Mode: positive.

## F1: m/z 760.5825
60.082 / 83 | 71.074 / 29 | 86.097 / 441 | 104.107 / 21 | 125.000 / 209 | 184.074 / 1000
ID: PC 34:1, C42H82NO8P, [M+H]+; phosphatidylcholine by its class-specific fragments. Observed at 10.0 min. Collision energy 30.
Annotated peaks: 60.082 C3H10N+; 86.097 C5H12N+; 125.000 C2H6O4P+; 184.074 C5H15NO4P+

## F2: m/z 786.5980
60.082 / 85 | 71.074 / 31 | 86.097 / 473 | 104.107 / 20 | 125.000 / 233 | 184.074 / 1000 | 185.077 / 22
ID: [M+H]+ of PC 36:2, C44H84NO8P (rule-based lipid annotation). Observed at 9.1 min. Collision energy 30.
Annotated peaks: 60.082 C3H10N+; 86.097 C5H12N+; 125.000 C2H6O4P+; 184.074 C5H15NO4P+

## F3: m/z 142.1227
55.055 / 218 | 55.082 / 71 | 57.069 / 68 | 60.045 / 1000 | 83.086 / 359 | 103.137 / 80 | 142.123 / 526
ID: Ion C8H16NO+, likely [M+H]+ of C8H15NO; structure open. Confidence 0.90. Observed at 9.7 min. Collision energy 30.
Annotated peaks: 55.055 C4H7+ loss of C4H9NO; 60.045 C2H6NO+ loss of C6H10; 83.086 C6H11+ loss of C2H5NO; 142.123 precursor
Chance of each structure for C8H15NO [M+H]+: N-Cyclohexylacetamide, CC(=O)NC1CCCCC1, p=0.47; something else, p=0.53

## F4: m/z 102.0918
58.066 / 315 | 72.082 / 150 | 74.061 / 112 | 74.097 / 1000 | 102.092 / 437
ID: The ion is C5H12NO+. Confidence 0.94. Observed at 10.4 min. Collision energy 30.
Annotated peaks: 58.066 C3H8N+ loss of C2H4O; 72.082 C4H10N+ loss of CH2O; 74.061 C3H8NO+ loss of C2H4; 74.097 C4H12N+ loss of CO; 102.092 precursor

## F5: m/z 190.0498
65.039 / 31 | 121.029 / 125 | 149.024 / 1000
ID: The ion is C10H8NO3+. Confidence 0.99. Observed at 8.7 min. Collision energy 30.
Annotated peaks: 121.029 C7H5O2+ loss of C3H3NO; 149.024 C8H5O3+ loss of C2H3N

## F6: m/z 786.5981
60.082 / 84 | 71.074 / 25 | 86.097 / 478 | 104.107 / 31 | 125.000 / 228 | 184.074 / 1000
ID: PC 36:2, C44H84NO8P, [M+H]+; phosphatidylcholine by its class-specific fragments. Observed at 10.0 min. Collision energy 30.
Annotated peaks: 60.082 C3H10N+; 86.097 C5H12N+; 125.000 C2H6O4P+; 184.074 C5H15NO4P+

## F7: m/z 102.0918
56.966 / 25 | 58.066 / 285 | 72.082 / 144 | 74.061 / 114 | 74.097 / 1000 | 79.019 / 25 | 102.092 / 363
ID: The ion is C5H12NO+. Confidence 0.94. Observed at 9.6 min. Collision energy 30.
Annotated peaks: 58.066 C3H8N+ loss of C2H4O; 72.082 C4H10N+ loss of CH2O; 74.061 C3H8NO+ loss of C2H4; 74.097 C4H12N+ loss of CO; 102.092 precursor

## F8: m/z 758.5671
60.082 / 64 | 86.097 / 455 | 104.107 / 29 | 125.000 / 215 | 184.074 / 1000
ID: Fragments are those of a phosphatidylcholine. Mass fits PC 34:2, C42H80NO8P, as [M+H]+. Observed at 10.0 min. Collision energy 30.
Annotated peaks: 60.082 C3H10N+; 86.097 C5H12N+; 125.000 C2H6O4P+; 184.074 C5H15NO4P+

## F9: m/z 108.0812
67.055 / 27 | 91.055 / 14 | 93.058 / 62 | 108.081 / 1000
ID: The ion is C7H10N+. Confidence 0.99. Observed at 9.9 min. Collision energy 30.
Annotated peaks: 67.055 C5H7+ loss of C2H3N; 91.055 C7H7+ loss of NH3; 93.058 C6H7N+•; 108.081 precursor

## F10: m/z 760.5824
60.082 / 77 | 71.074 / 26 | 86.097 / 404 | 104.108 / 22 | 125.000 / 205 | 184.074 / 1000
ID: Fragments are those of a phosphatidylcholine. Mass fits PC 34:1, C42H82NO8P, as [M+H]+. Observed at 9.2 min. Collision energy 30.
Annotated peaks: 60.082 C3H10N+; 86.097 C5H12N+; 125.000 C2H6O4P+; 184.074 C5H15NO4P+

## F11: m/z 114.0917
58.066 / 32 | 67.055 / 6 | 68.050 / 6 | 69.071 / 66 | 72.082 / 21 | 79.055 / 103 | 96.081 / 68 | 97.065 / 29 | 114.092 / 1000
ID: Level 2: Caprolactam | C6H11NO | [M+H]+ | O=C1CCCCCN1 Alternative with the same formula: Cyclohexanone oxime (ON=C1CCCCC1). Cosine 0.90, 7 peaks. Observed at 10.7 min. Collision energy 30.
Annotated peaks: 67.055 C5H7+ loss of CH5NO; 68.050 C4H6N+ loss of C2H6O; 69.071 C5H9+ loss of CH3NO; 72.082 C4H10N+ loss of C2H2O; 79.055 C6H7+ loss of H2O + NH3; 96.081 C6H10N+ loss of H2O; 97.065 C6H9O+ loss of NH3; 114.092 precursor

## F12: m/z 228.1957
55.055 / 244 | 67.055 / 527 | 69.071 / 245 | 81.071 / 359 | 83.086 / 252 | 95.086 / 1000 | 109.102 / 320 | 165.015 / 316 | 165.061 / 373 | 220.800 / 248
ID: The ion is C13H26NO2+. Confidence 1.00. Observed at 9.9 min. Collision energy 30.
Annotated peaks: 55.055 C4H7+; 67.055 C5H7+; 69.071 C5H9+; 81.071 C6H9+; 83.086 C6H11+; 95.086 C7H11+; 109.102 C8H13+

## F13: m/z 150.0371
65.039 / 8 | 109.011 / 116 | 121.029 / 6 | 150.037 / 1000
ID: The ion is C8H8NS+. Confidence 1.00. Observed at 10.7 min. Collision energy 30.
Annotated peaks: 65.039 C5H5+ loss of C3H3NS; 109.011 C6H5S+ loss of C2H3N; 150.037 precursor

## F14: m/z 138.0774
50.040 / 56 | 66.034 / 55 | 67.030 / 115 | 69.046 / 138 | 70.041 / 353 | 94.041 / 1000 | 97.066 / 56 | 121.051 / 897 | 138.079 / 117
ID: Ion C5H8N5+, likely [M+H]+ of C5H7N5; structure open. Confidence 0.73. Observed at 9.9 min. Collision energy 30.
Annotated peaks: 67.030 C3H3N2+ loss of C2H5N3; 69.046 C3H5N2+ loss of C2H3N3; 94.041 C4H4N3+ loss of CH4N2; 121.051 C5H5N4+ loss of NH3; 138.079 precursor

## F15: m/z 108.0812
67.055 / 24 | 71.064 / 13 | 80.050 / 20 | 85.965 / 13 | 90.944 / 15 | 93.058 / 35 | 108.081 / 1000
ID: The ion is C7H10N+. Confidence 1.00. Observed at 8.7 min. Collision energy 30.
Annotated peaks: 67.055 C5H7+ loss of C2H3N; 80.050 C5H6N+ loss of C2H4; 93.058 C6H7N+•; 108.081 precursor

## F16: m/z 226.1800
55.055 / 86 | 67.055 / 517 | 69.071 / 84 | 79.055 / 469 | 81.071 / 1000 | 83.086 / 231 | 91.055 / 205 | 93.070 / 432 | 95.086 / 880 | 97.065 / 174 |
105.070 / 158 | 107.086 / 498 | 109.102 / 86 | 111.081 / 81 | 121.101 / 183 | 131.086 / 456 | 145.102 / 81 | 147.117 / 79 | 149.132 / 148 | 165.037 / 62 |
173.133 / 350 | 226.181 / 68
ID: The ion is C13H24NO2+. Confidence 1.00. Observed at 10.7 min. Collision energy 30.
Annotated peaks: 55.055 C4H7+; 67.055 C5H7+; 69.071 C5H9+; 79.055 C6H7+; 81.071 C6H9+; 83.086 C6H11+; 91.055 C7H7+; 93.070 C7H9+; 95.086 C7H11+; 97.065 C6H9O+; 105.070 C8H9+; 107.086 C8H11+; 109.102 C8H13+; 111.081 C7H11O+; 121.101 C9H13+; 131.086 C10H11+ loss of C3H13NO2; 145.102 C11H13+ loss of C2H11NO2; 147.117 C11H15+ loss of C2H9NO2; 149.132 C11H17+ loss of C2H7NO2; 173.133 C13H17+ loss of 2 H2O + NH3; 226.181 precursor

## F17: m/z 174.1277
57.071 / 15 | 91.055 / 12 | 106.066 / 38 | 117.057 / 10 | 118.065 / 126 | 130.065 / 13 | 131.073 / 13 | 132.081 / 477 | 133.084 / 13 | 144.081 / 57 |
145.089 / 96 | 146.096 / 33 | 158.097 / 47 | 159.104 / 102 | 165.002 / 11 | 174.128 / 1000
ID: [M+H]+ of 2,2,4-Trimethyl-1,2-dihydroquinoline (C12H15N); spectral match. CC1=CC(C)(C)Nc2ccccc21. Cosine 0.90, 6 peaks. Observed at 9.0 min. Collision energy 30.
Annotated peaks: 118.065 C8H8N+ loss of C4H8; 132.081 C9H10N+ loss of C3H6; 144.081 C10H10N+ loss of C2H6; 145.089 C10H11N+•; 158.097 C11H12N+ loss of CH4; 159.104 C11H13N+•; 174.128 precursor

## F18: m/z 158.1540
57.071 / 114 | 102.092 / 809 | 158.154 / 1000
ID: Ion C9H20NO+, likely [M+H]+ of C9H19NO; structure open. Confidence 0.98. Observed at 9.5 min. Collision energy 30.
Annotated peaks: 57.071 C4H9+; 102.092 C5H12NO+ loss of C4H8; 158.154 precursor

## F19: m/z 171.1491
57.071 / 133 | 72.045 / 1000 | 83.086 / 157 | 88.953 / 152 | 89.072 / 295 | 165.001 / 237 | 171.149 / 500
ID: Ion C9H19N2O+, likely [M+H]+ of C9H18N2O; structure open. Confidence 0.96. Observed at 8.8 min. Collision energy 30.
Annotated peaks: 57.071 C4H9+; 72.045 C3H6NO+ loss of C6H13N; 83.086 C6H11+ loss of C3H8N2O; 89.072 C3H9N2O+ loss of C6H10; 171.149 precursor
Chance of each structure for C9H18N2O [M+H]+: 3-Cyclohexyl-1,1-dimethylurea, CN(C)C(=O)NC1CCCCC1, p=0.22; something else, p=0.78

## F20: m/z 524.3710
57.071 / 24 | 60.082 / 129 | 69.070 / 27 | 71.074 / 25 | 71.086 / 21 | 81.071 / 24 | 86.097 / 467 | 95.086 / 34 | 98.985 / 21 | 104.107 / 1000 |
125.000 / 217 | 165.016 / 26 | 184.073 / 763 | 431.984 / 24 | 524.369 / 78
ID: Lipid: LPC 18:0 (C26H54NO7P, [M+H]+). Observed at 9.2 min. Collision energy 30.
Annotated peaks: 60.082 C3H10N+; 86.097 C5H12N+; 104.107 C5H14NO+; 125.000 C2H6O4P+; 184.073 C5H15NO4P+; 524.369 precursor

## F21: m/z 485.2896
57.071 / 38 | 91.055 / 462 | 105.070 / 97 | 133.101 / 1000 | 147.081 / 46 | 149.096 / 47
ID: [M+H]+ of C29H40O6; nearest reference CCCc1ccc(C2OC(C(O)CO)C3OC(c4ccc(CCC)cc4)OC(CCC)C3O2)cc1, or a close isomer. Observed at 9.6 min. Collision energy 30.
Annotated peaks: 91.055 C7H7+; 105.070 C8H9+; 133.101 C10H13+; 147.081 C10H11O+; 149.096 C10H13O+

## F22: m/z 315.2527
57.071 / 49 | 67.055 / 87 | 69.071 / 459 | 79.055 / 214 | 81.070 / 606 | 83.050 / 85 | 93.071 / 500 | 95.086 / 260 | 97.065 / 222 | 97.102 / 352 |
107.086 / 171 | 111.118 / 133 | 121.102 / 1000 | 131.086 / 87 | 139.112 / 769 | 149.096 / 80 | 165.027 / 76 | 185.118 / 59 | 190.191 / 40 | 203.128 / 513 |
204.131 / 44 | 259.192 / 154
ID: [M+H]+ of Dibutyl sebacate (C18H34O4); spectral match. CCCCOC(=O)CCCCCCCCC(=O)OCCCC. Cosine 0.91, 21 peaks. Observed at 10.5 min. Collision energy 30.
Annotated peaks: 57.071 C4H9+ (piece *CCCC); 67.055 C5H7+; 69.071 C5H9+; 79.055 C6H7+; 81.070 C6H9+; 83.050 C5H7O+; 93.071 C7H9+; 95.086 C7H11+; 97.065 C6H9O+; 97.102 C7H13+; 107.086 C8H11+; 111.118 C8H15+; 121.102 C9H13+; 131.086 C10H11+; 139.112 C9H15O+; 149.096 C10H13O+; 185.118 C10H17O3+; 203.128 C10H19O4+; 259.192 C14H27O4+ (piece *OC(=O)CCCCCCCCC(=O)OCCCC)

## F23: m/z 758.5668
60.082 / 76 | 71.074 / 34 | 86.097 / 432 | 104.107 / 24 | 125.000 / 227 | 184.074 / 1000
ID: phosphatidylcholine; PC 34:2; C42H80NO8P; [M+H]+. Observed at 9.2 min. Collision energy 30.
Annotated peaks: 60.082 C3H10N+; 86.097 C5H12N+; 125.000 C2H6O4P+; 184.074 C5H15NO4P+

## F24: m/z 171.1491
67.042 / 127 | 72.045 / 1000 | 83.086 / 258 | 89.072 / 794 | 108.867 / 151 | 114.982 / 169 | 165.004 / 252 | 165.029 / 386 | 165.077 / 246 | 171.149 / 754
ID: Ion C9H19N2O+, likely [M+H]+ of C9H18N2O; structure open. Confidence 0.94. Observed at 10.3 min. Collision energy 30.
Annotated peaks: 72.045 C3H6NO+ loss of C6H13N; 83.086 C6H11+ loss of C3H8N2O; 89.072 C3H9N2O+ loss of C6H10; 171.149 precursor
Chance of each structure for C9H18N2O [M+H]+: 3-Cyclohexyl-1,1-dimethylurea, CN(C)C(=O)NC1CCCCC1, p=0.11; something else, p=0.89

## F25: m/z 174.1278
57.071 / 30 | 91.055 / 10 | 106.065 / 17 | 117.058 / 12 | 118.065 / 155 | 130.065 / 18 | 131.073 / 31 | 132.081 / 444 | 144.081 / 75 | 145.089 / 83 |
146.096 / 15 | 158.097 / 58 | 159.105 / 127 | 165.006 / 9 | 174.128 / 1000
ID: [M+H]+ of 2,2,4-Trimethyl-1,2-dihydroquinoline (C12H15N); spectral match. CC1=CC(C)(C)Nc2ccccc21. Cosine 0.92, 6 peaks. Observed at 8.7 min. Collision energy 30.
Annotated peaks: 118.065 C8H8N+ loss of C4H8; 132.081 C9H10N+ loss of C3H6; 144.081 C10H10N+ loss of C2H6; 145.089 C10H11N+•; 158.097 C11H12N+ loss of CH4; 159.105 C11H13N+•; 174.128 precursor

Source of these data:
Organism or sample type: Homo sapiens
Mass spectrometer: Thermo Q Exactive Orbitrap
Method: positive mode, reversed phase
Material: cultured cells
Treatment: normoxia (control)
Time: 24 h
Strain: T24 bladder cancer cell line
Sample metadata: sample source: T24 cells
Dataset: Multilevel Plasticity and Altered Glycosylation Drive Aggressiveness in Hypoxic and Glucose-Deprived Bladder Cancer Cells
